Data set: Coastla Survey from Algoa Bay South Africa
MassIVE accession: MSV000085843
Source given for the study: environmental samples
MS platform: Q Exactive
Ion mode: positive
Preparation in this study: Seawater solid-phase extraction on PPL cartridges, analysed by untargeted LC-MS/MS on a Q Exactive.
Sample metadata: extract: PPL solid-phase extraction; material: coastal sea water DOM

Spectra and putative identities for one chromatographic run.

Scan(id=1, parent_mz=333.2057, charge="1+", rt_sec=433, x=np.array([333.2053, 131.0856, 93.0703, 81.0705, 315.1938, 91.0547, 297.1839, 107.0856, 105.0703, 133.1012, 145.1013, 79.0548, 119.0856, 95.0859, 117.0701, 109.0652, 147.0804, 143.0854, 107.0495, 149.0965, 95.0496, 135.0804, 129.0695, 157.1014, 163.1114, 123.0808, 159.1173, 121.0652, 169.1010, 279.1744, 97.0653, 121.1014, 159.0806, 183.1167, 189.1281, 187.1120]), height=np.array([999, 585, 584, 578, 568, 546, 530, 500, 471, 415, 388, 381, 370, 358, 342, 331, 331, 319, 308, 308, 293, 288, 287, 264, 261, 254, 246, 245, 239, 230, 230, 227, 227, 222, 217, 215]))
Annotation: Composition C20H29O4+; not identified further.
Peaks:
  79.0548 = C6H7+
  81.0705 = C6H9+
  91.0547 = C7H7+
  93.0703 = C7H9+
  95.0496 = C6H7O+
  95.0859 = C7H11+
  97.0653 = C6H9O+
  105.0703 = C8H9+
  107.0495 = C7H7O+
  107.0856 = C8H11+
  109.0652 = C7H9O+
  117.0701 = C9H9+
  119.0856 = C9H11+
  121.0652 = C8H9O+
  123.0808 = C8H11O+
  129.0695 = C10H9+
  131.0856 = C10H11+
  133.1012 = C10H13+
  135.0804 = C9H11O+
  143.0854 = C11H11+
  145.1013 = C11H13+
  147.0804 = C10H11O+
  149.0965 = C10H13O+
  157.1014 = C12H13+
  159.0806 = C11H11O+
  159.1173 = C12H15+
  163.1114 = C11H15O+
  169.1010 = C13H13+
  183.1167 = C14H15+
  187.1120 = C13H15O+
  189.1281 = C13H17O+
  279.1744 = C20H23O+
  333.2053 = C20H29O4+ (precursor)

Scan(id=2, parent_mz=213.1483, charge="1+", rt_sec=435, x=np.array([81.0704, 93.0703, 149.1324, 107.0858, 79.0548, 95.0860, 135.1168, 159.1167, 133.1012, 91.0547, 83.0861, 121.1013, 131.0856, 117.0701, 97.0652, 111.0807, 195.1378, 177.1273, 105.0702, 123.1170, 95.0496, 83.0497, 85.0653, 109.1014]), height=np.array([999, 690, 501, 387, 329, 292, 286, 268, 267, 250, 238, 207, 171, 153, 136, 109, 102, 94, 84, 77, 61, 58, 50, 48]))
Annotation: Composition C12H21O3+; not identified further.
Peaks:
  79.0548 = C6H7+
  81.0704 = C6H9+
  83.0497 = C5H7O+
  83.0861 = C6H11+
  85.0653 = C5H9O+
  91.0547 = C7H7+
  93.0703 = C7H9+
  95.0496 = C6H7O+
  95.0860 = C7H11+
  97.0652 = C6H9O+
  105.0702 = C8H9+
  107.0858 = C8H11+
  109.1014 = C8H13+
  111.0807 = C7H11O+
  117.0701 = C9H9+
  123.1170 = C9H15+
  131.0856 = C10H11+
  133.1012 = C10H13+
  135.1168 = C10H15+
  149.1324 = C11H17+
  159.1167 = C12H15+
  177.1273 = C12H17O+
  195.1378 = C12H19O2+

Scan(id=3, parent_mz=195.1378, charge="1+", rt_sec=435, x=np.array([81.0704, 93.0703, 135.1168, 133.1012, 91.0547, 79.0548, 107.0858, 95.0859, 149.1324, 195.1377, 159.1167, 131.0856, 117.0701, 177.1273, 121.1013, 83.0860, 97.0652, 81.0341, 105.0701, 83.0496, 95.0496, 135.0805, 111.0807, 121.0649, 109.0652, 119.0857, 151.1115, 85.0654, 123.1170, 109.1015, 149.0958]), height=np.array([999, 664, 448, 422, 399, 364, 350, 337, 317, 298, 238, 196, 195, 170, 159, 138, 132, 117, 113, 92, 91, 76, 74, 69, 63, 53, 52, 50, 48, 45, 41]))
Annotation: Composition C12H19O2+; not identified further.
Peaks:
  79.0548 = C6H7+
  81.0341 = C5H5O+
  81.0704 = C6H9+
  83.0496 = C5H7O+
  83.0860 = C6H11+
  85.0654 = C5H9O+
  91.0547 = C7H7+
  93.0703 = C7H9+
  95.0496 = C6H7O+
  95.0859 = C7H11+
  97.0652 = C6H9O+
  105.0701 = C8H9+
  107.0858 = C8H11+
  109.0652 = C7H9O+
  109.1015 = C8H13+
  111.0807 = C7H11O+
  117.0701 = C9H9+
  119.0857 = C9H11+
  121.0649 = C8H9O+
  123.1170 = C9H15+
  131.0856 = C10H11+
  133.1012 = C10H13+
  135.0805 = C9H11O+
  135.1168 = C10H15+
  149.0958 = C10H13O+
  149.1324 = C11H17+
  151.1115 = C10H15O+
  159.1167 = C12H15+
  177.1273 = C12H17O+
  195.1377 = C12H19O2+ (precursor)

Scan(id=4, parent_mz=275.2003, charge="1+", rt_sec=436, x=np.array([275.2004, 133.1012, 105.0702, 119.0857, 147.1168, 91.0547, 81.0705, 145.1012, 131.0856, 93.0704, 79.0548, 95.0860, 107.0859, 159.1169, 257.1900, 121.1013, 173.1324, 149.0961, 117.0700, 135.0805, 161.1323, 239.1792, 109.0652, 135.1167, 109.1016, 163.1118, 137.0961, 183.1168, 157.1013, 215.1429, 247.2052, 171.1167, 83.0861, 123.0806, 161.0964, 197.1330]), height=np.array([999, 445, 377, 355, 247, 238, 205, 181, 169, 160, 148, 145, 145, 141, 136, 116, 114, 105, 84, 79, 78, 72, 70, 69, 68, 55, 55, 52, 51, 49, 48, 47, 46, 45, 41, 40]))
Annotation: Composition C18H27O2+; not identified further.
Peaks:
  79.0548 = C6H7+
  81.0705 = C6H9+
  83.0861 = C6H11+
  91.0547 = C7H7+
  93.0704 = C7H9+
  95.0860 = C7H11+
  105.0702 = C8H9+
  107.0859 = C8H11+
  109.0652 = C7H9O+
  109.1016 = C8H13+
  117.0700 = C9H9+
  119.0857 = C9H11+
  123.0806 = C8H11O+
  131.0856 = C10H11+
  133.1012 = C10H13+
  135.0805 = C9H11O+
  135.1167 = C10H15+
  137.0961 = C9H13O+
  145.1012 = C11H13+
  147.1168 = C11H15+
  149.0961 = C10H13O+
  157.1013 = C12H13+
  159.1169 = C12H15+
  161.0964 = C11H13O+
  161.1323 = C12H17+
  163.1118 = C11H15O+
  171.1167 = C13H15+
  173.1324 = C13H17+
  197.1330 = C15H17+
  215.1429 = C15H19O+
  239.1792 = C18H23+
  247.2052 = C17H27O+
  257.1900 = C18H25O+
  275.2004 = C18H27O2+ (precursor)

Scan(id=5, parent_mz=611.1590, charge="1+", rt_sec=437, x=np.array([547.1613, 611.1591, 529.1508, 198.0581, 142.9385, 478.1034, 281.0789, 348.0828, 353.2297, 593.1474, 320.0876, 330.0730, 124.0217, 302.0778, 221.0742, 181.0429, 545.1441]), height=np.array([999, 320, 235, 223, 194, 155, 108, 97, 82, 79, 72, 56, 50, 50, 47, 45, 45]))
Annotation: No annotation.

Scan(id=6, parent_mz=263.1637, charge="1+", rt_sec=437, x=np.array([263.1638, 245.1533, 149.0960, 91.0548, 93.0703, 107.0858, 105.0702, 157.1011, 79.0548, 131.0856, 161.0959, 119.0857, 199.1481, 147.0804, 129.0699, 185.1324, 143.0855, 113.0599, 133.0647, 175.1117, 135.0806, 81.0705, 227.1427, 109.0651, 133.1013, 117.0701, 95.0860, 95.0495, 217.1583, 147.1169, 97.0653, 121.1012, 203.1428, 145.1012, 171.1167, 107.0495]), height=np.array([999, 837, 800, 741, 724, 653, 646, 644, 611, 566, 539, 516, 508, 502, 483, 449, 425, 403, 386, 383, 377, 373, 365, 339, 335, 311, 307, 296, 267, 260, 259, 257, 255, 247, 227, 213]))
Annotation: Composition C16H23O3+; not identified further.
Peaks:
  79.0548 = C6H7+
  81.0705 = C6H9+
  91.0548 = C7H7+
  93.0703 = C7H9+
  95.0495 = C6H7O+
  95.0860 = C7H11+
  97.0653 = C6H9O+
  105.0702 = C8H9+
  107.0495 = C7H7O+
  107.0858 = C8H11+
  109.0651 = C7H9O+
  113.0599 = C6H9O2+
  117.0701 = C9H9+
  119.0857 = C9H11+
  129.0699 = C10H9+
  131.0856 = C10H11+
  133.0647 = C9H9O+
  133.1013 = C10H13+
  135.0806 = C9H11O+
  143.0855 = C11H11+
  145.1012 = C11H13+
  147.0804 = C10H11O+
  147.1169 = C11H15+
  149.0960 = C10H13O+
  157.1011 = C12H13+
  161.0959 = C11H13O+
  171.1167 = C13H15+
  175.1117 = C12H15O+
  185.1324 = C14H17+
  199.1481 = C15H19+
  203.1428 = C14H19O+
  217.1583 = C15H21O+
  227.1427 = C16H19O+
  245.1533 = C16H21O2+
  263.1638 = C16H23O3+ (precursor)

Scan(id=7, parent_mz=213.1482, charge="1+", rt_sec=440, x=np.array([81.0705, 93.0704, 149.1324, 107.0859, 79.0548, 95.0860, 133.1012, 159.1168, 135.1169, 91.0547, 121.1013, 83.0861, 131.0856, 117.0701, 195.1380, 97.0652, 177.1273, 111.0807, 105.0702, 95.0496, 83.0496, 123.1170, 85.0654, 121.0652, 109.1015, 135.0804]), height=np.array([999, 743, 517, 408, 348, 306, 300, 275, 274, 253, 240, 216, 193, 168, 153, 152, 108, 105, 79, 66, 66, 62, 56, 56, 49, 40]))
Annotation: Composition C12H21O3+; not identified further.
Peaks:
  79.0548 = C6H7+
  81.0705 = C6H9+
  83.0496 = C5H7O+
  83.0861 = C6H11+
  85.0654 = C5H9O+
  91.0547 = C7H7+
  93.0704 = C7H9+
  95.0496 = C6H7O+
  95.0860 = C7H11+
  97.0652 = C6H9O+
  105.0702 = C8H9+
  107.0859 = C8H11+
  109.1015 = C8H13+
  111.0807 = C7H11O+
  117.0701 = C9H9+
  123.1170 = C9H15+
  131.0856 = C10H11+
  133.1012 = C10H13+
  135.0804 = C9H11O+
  135.1169 = C10H15+
  149.1324 = C11H17+
  159.1168 = C12H15+
  177.1273 = C12H17O+
  195.1380 = C12H19O2+

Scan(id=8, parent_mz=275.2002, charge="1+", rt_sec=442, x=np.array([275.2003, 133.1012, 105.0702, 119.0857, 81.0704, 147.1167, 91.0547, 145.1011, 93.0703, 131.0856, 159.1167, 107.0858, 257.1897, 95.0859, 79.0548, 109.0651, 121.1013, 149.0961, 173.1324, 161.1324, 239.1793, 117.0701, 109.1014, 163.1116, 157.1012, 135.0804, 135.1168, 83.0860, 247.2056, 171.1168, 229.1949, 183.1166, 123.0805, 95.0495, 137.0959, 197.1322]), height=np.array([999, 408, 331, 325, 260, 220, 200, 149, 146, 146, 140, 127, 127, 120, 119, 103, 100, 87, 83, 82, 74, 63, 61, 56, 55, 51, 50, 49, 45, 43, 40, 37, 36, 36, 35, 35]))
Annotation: Composition C18H27O2+; not identified further. Possibly formed in the source.
Peaks:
  79.0548 = C6H7+
  81.0704 = C6H9+
  83.0860 = C6H11+
  91.0547 = C7H7+
  93.0703 = C7H9+
  95.0495 = C6H7O+
  95.0859 = C7H11+
  105.0702 = C8H9+
  107.0858 = C8H11+
  109.0651 = C7H9O+
  109.1014 = C8H13+
  117.0701 = C9H9+
  119.0857 = C9H11+
  123.0805 = C8H11O+
  131.0856 = C10H11+
  133.1012 = C10H13+
  135.0804 = C9H11O+
  135.1168 = C10H15+
  137.0959 = C9H13O+
  145.1011 = C11H13+
  147.1167 = C11H15+
  149.0961 = C10H13O+
  157.1012 = C12H13+
  159.1167 = C12H15+
  161.1324 = C12H17+
  163.1116 = C11H15O+
  171.1168 = C13H15+
  173.1324 = C13H17+
  197.1322 = C15H17+
  229.1949 = C17H25+
  239.1793 = C18H23+
  247.2056 = C17H27O+
  257.1897 = C18H25O+
  275.2003 = C18H27O2+ (precursor)

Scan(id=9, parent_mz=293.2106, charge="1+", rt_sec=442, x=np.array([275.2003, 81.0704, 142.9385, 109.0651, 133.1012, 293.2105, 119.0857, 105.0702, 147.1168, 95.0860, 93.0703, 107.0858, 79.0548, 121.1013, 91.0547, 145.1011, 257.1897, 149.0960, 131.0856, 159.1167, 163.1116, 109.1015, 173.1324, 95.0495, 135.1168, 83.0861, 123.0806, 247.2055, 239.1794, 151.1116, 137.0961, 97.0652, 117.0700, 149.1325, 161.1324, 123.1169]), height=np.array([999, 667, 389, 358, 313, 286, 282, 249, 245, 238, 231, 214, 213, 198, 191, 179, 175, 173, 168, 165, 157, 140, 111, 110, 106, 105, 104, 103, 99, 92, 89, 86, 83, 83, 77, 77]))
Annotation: Composition C18H29O3+; not identified further.
Peaks:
  79.0548 = C6H7+
  81.0704 = C6H9+
  83.0861 = C6H11+
  91.0547 = C7H7+
  93.0703 = C7H9+
  95.0495 = C6H7O+
  95.0860 = C7H11+
  97.0652 = C6H9O+
  105.0702 = C8H9+
  107.0858 = C8H11+
  109.0651 = C7H9O+
  109.1015 = C8H13+
  117.0700 = C9H9+
  119.0857 = C9H11+
  123.0806 = C8H11O+
  123.1169 = C9H15+
  131.0856 = C10H11+
  133.1012 = C10H13+
  135.1168 = C10H15+
  137.0961 = C9H13O+
  145.1011 = C11H13+
  147.1168 = C11H15+
  149.0960 = C10H13O+
  149.1325 = C11H17+
  151.1116 = C10H15O+
  159.1167 = C12H15+
  161.1324 = C12H17+
  163.1116 = C11H15O+
  173.1324 = C13H17+
  239.1794 = C18H23+
  247.2055 = C17H27O+
  257.1897 = C18H25O+
  275.2003 = C18H27O2+
  293.2105 = C18H29O3+ (precursor)

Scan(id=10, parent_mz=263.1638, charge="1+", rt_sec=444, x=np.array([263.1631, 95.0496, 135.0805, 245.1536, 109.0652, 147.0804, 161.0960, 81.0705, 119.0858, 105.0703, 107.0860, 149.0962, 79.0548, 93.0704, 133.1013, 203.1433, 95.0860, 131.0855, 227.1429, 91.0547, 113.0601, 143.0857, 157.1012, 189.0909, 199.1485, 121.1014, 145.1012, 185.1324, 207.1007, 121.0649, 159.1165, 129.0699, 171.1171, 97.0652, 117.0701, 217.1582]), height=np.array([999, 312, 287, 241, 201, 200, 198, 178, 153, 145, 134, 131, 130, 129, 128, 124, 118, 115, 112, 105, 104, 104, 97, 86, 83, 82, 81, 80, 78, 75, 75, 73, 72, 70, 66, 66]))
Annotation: Composition C16H23O3+; not identified further.
Peaks:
  79.0548 = C6H7+
  81.0705 = C6H9+
  91.0547 = C7H7+
  93.0704 = C7H9+
  95.0496 = C6H7O+
  95.0860 = C7H11+
  97.0652 = C6H9O+
  105.0703 = C8H9+
  107.0860 = C8H11+
  109.0652 = C7H9O+
  113.0601 = C6H9O2+
  117.0701 = C9H9+
  119.0858 = C9H11+
  121.0649 = C8H9O+
  129.0699 = C10H9+
  131.0855 = C10H11+
  133.1013 = C10H13+
  135.0805 = C9H11O+
  143.0857 = C11H11+
  145.1012 = C11H13+
  147.0804 = C10H11O+
  149.0962 = C10H13O+
  157.1012 = C12H13+
  159.1165 = C12H15+
  161.0960 = C11H13O+
  171.1171 = C13H15+
  185.1324 = C14H17+
  189.0909 = C12H13O2+
  199.1485 = C15H19+
  203.1433 = C14H19O+
  217.1582 = C15H21O+
  227.1429 = C16H19O+
  245.1536 = C16H21O2+
  263.1631 = C16H23O3+ (precursor)

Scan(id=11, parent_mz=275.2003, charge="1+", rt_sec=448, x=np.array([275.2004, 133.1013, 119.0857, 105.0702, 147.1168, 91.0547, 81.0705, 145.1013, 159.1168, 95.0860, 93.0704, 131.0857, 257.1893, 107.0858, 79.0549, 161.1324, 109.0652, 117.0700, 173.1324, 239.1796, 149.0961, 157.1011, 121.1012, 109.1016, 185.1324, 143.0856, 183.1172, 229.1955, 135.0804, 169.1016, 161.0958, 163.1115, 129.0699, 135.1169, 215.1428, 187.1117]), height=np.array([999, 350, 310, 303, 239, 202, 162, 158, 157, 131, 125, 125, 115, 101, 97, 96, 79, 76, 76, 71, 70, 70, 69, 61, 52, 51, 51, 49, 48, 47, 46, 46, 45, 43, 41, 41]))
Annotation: Composition C18H27O2+; not identified further.
Peaks:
  79.0549 = C6H7+
  81.0705 = C6H9+
  91.0547 = C7H7+
  93.0704 = C7H9+
  95.0860 = C7H11+
  105.0702 = C8H9+
  107.0858 = C8H11+
  109.0652 = C7H9O+
  109.1016 = C8H13+
  117.0700 = C9H9+
  119.0857 = C9H11+
  129.0699 = C10H9+
  131.0857 = C10H11+
  133.1013 = C10H13+
  135.0804 = C9H11O+
  135.1169 = C10H15+
  143.0856 = C11H11+
  145.1013 = C11H13+
  147.1168 = C11H15+
  149.0961 = C10H13O+
  157.1011 = C12H13+
  159.1168 = C12H15+
  161.0958 = C11H13O+
  161.1324 = C12H17+
  163.1115 = C11H15O+
  173.1324 = C13H17+
  185.1324 = C14H17+
  187.1117 = C13H15O+
  215.1428 = C15H19O+
  229.1955 = C17H25+
  239.1796 = C18H23+
  257.1893 = C18H25O+
  275.2004 = C18H27O2+ (precursor)

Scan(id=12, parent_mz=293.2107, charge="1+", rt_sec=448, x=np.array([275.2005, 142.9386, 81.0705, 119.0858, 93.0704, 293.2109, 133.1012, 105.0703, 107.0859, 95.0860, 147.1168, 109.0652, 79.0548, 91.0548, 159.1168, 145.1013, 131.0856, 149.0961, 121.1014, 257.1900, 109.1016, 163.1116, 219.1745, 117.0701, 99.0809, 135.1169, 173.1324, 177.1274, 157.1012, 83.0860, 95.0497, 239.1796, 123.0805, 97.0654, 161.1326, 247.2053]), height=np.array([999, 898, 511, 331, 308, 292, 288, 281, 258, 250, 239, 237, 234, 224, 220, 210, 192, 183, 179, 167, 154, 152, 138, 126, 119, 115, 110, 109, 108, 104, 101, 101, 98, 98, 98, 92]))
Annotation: Composition C18H29O3+; not identified further.
Peaks:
  79.0548 = C6H7+
  81.0705 = C6H9+
  83.0860 = C6H11+
  91.0548 = C7H7+
  93.0704 = C7H9+
  95.0497 = C6H7O+
  95.0860 = C7H11+
  97.0654 = C6H9O+
  99.0809 = C6H11O+
  105.0703 = C8H9+
  107.0859 = C8H11+
  109.0652 = C7H9O+
  109.1016 = C8H13+
  117.0701 = C9H9+
  119.0858 = C9H11+
  123.0805 = C8H11O+
  131.0856 = C10H11+
  133.1012 = C10H13+
  135.1169 = C10H15+
  145.1013 = C11H13+
  147.1168 = C11H15+
  149.0961 = C10H13O+
  157.1012 = C12H13+
  159.1168 = C12H15+
  161.1326 = C12H17+
  163.1116 = C11H15O+
  173.1324 = C13H17+
  177.1274 = C12H17O+
  219.1745 = C15H23O+
  239.1796 = C18H23+
  247.2053 = C17H27O+
  257.1900 = C18H25O+
  275.2005 = C18H27O2+
  293.2109 = C18H29O3+ (precursor)

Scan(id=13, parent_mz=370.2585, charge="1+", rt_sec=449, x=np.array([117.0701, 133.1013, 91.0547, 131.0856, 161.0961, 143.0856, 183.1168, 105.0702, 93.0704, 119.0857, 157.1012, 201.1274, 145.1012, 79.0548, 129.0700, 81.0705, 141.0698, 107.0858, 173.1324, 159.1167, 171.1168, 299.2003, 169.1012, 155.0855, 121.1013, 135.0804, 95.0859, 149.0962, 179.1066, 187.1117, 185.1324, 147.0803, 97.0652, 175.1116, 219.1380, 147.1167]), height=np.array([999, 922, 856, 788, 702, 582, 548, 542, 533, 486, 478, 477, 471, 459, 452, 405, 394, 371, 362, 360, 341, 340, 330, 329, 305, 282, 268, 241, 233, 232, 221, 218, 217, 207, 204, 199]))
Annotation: C20H36NO5+; most likely C20H32O5 as [M+NH4]+. No structure assigned.
Peaks:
  79.0548 = C6H7+
  81.0705 = C6H9+
  91.0547 = C7H7+
  93.0704 = C7H9+
  95.0859 = C7H11+
  97.0652 = C6H9O+
  105.0702 = C8H9+
  107.0858 = C8H11+
  117.0701 = C9H9+
  119.0857 = C9H11+
  129.0700 = C10H9+
  131.0856 = C10H11+
  133.1013 = C10H13+
  135.0804 = C9H11O+
  141.0698 = C11H9+
  143.0856 = C11H11+
  145.1012 = C11H13+
  147.0803 = C10H11O+
  147.1167 = C11H15+
  149.0962 = C10H13O+
  155.0855 = C12H11+
  157.1012 = C12H13+
  159.1167 = C12H15+
  161.0961 = C11H13O+
  169.1012 = C13H13+
  171.1168 = C13H15+
  173.1324 = C13H17+
  175.1116 = C12H15O+
  179.1066 = C11H15O2+
  183.1168 = C14H15+
  185.1324 = C14H17+
  187.1117 = C13H15O+
  201.1274 = C14H17O+
  299.2003 = C20H27O2+

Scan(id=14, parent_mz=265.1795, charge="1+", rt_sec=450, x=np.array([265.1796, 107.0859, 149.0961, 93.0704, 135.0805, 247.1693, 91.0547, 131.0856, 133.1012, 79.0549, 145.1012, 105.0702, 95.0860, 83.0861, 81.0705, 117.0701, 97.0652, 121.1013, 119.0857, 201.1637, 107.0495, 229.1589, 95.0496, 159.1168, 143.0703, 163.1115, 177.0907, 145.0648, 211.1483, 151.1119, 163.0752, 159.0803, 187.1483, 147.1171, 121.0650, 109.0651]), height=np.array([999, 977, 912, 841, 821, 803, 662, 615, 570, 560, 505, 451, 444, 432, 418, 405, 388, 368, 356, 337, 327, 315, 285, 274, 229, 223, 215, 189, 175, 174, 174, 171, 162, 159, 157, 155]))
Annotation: Composition C16H25O3+; not identified further.
Peaks:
  79.0549 = C6H7+
  81.0705 = C6H9+
  83.0861 = C6H11+
  91.0547 = C7H7+
  93.0704 = C7H9+
  95.0496 = C6H7O+
  95.0860 = C7H11+
  97.0652 = C6H9O+
  105.0702 = C8H9+
  107.0495 = C7H7O+
  107.0859 = C8H11+
  109.0651 = C7H9O+
  117.0701 = C9H9+
  119.0857 = C9H11+
  121.0650 = C8H9O+
  131.0856 = C10H11+
  133.1012 = C10H13+
  135.0805 = C9H11O+
  143.0703 = C7H11O3+
  145.0648 = C10H9O+
  145.1012 = C11H13+
  147.1171 = C11H15+
  149.0961 = C10H13O+
  151.1119 = C10H15O+
  159.1168 = C12H15+
  163.0752 = C10H11O2+
  163.1115 = C11H15O+
  177.0907 = C11H13O2+
  187.1483 = C14H19+
  201.1637 = C15H21+
  211.1483 = C16H19+
  229.1589 = C16H21O+
  247.1693 = C16H23O2+
  265.1796 = C16H25O3+ (precursor)

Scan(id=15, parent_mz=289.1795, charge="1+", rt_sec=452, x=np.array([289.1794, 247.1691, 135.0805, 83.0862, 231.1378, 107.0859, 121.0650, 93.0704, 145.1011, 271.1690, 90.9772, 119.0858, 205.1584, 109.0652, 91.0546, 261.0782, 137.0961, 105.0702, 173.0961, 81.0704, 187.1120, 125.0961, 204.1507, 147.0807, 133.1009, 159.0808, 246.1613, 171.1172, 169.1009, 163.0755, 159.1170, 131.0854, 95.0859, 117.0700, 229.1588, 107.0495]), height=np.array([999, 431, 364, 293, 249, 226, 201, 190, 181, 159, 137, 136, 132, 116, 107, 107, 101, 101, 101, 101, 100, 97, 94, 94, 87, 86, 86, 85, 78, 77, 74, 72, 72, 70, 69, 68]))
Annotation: Composition C18H25O3+; not identified further.
Peaks:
  81.0704 = C6H9+
  83.0862 = C6H11+
  91.0546 = C7H7+
  93.0704 = C7H9+
  95.0859 = C7H11+
  105.0702 = C8H9+
  107.0495 = C7H7O+
  107.0859 = C8H11+
  109.0652 = C7H9O+
  117.0700 = C9H9+
  119.0858 = C9H11+
  121.0650 = C8H9O+
  125.0961 = C8H13O+
  131.0854 = C10H11+
  133.1009 = C10H13+
  135.0805 = C9H11O+
  137.0961 = C9H13O+
  145.1011 = C11H13+
  147.0807 = C10H11O+
  159.0808 = C11H11O+
  159.1170 = C12H15+
  163.0755 = C10H11O2+
  169.1009 = C13H13+
  171.1172 = C13H15+
  173.0961 = C12H13O+
  187.1120 = C13H15O+
  204.1507 = C14H20O+•
  205.1584 = C14H21O+
  229.1588 = C16H21O+
  231.1378 = C15H19O2+
  246.1613 = C16H22O2+•
  247.1691 = C16H23O2+
  271.1690 = C18H23O2+
  289.1794 = C18H25O3+ (precursor)

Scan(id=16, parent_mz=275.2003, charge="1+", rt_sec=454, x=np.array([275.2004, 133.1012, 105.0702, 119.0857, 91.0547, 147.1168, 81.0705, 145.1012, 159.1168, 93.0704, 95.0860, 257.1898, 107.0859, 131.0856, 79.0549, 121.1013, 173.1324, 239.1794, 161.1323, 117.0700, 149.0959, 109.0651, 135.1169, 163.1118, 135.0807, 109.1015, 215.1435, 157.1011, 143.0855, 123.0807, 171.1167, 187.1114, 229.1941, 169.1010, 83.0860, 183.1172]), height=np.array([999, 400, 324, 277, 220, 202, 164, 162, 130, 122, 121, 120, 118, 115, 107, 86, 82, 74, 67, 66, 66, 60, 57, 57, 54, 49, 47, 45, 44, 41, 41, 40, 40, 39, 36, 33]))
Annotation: Composition C18H27O2+; not identified further. Possibly formed in the source.
Peaks:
  79.0549 = C6H7+
  81.0705 = C6H9+
  83.0860 = C6H11+
  91.0547 = C7H7+
  93.0704 = C7H9+
  95.0860 = C7H11+
  105.0702 = C8H9+
  107.0859 = C8H11+
  109.0651 = C7H9O+
  109.1015 = C8H13+
  117.0700 = C9H9+
  119.0857 = C9H11+
  123.0807 = C8H11O+
  131.0856 = C10H11+
  133.1012 = C10H13+
  135.0807 = C9H11O+
  135.1169 = C10H15+
  143.0855 = C11H11+
  145.1012 = C11H13+
  147.1168 = C11H15+
  149.0959 = C10H13O+
  157.1011 = C12H13+
  159.1168 = C12H15+
  161.1323 = C12H17+
  163.1118 = C11H15O+
  171.1167 = C13H15+
  173.1324 = C13H17+
  187.1114 = C13H15O+
  215.1435 = C15H19O+
  239.1794 = C18H23+
  257.1898 = C18H25O+
  275.2004 = C18H27O2+ (precursor)

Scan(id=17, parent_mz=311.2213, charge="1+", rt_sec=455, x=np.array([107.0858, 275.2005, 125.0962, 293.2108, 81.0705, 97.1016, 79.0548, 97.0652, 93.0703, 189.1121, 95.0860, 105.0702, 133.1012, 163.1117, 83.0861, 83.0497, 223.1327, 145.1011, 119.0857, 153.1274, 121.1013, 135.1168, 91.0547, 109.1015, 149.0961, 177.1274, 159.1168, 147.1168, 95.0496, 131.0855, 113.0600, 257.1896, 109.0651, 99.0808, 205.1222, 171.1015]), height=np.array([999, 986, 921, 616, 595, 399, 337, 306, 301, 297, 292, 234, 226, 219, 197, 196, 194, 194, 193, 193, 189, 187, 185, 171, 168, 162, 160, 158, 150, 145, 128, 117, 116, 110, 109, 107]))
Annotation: Composition C18H31O4+; not identified further.
Peaks:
  79.0548 = C6H7+
  81.0705 = C6H9+
  83.0497 = C5H7O+
  83.0861 = C6H11+
  91.0547 = C7H7+
  93.0703 = C7H9+
  95.0496 = C6H7O+
  95.0860 = C7H11+
  97.0652 = C6H9O+
  97.1016 = C7H13+
  99.0808 = C6H11O+
  105.0702 = C8H9+
  107.0858 = C8H11+
  109.0651 = C7H9O+
  109.1015 = C8H13+
  113.0600 = C6H9O2+
  119.0857 = C9H11+
  125.0962 = C8H13O+
  131.0855 = C10H11+
  133.1012 = C10H13+
  135.1168 = C10H15+
  145.1011 = C11H13+
  147.1168 = C11H15+
  149.0961 = C10H13O+
  153.1274 = C10H17O+
  159.1168 = C12H15+
  163.1117 = C11H15O+
  171.1015 = C9H15O3+
  177.1274 = C12H17O+
  189.1121 = C9H17O4+
  223.1327 = C13H19O3+
  257.1896 = C18H25O+
  275.2005 = C18H27O2+
  293.2108 = C18H29O3+

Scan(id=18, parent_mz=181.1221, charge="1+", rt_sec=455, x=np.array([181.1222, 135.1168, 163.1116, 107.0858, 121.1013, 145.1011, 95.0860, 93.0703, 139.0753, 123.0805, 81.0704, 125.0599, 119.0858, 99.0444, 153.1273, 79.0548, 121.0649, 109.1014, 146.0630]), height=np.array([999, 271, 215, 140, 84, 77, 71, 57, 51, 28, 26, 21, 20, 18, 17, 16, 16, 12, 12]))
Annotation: Dihydroactinidiolide, C11H16O2, [M+H]+, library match (level 2). SMILES CC1(C)CCCC2(C)OC(=O)C=C12.
Peaks:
  79.0548 = C6H7+
  81.0704 = C6H9+
  93.0703 = C7H9+
  95.0860 = C7H11+
  107.0858 = C8H11+
  109.1014 = C8H13+
  119.0858 = C9H11+
  121.0649 = C8H9O+
  123.0805 = C8H11O+
  125.0599 = C7H9O2+
  135.1168 = C10H15+
  139.0753 = C8H11O2+
  145.1011 = C11H13+
  153.1273 = C10H17O+
  163.1116 = C11H15O+
  181.1222 = C11H17O2+ (precursor)
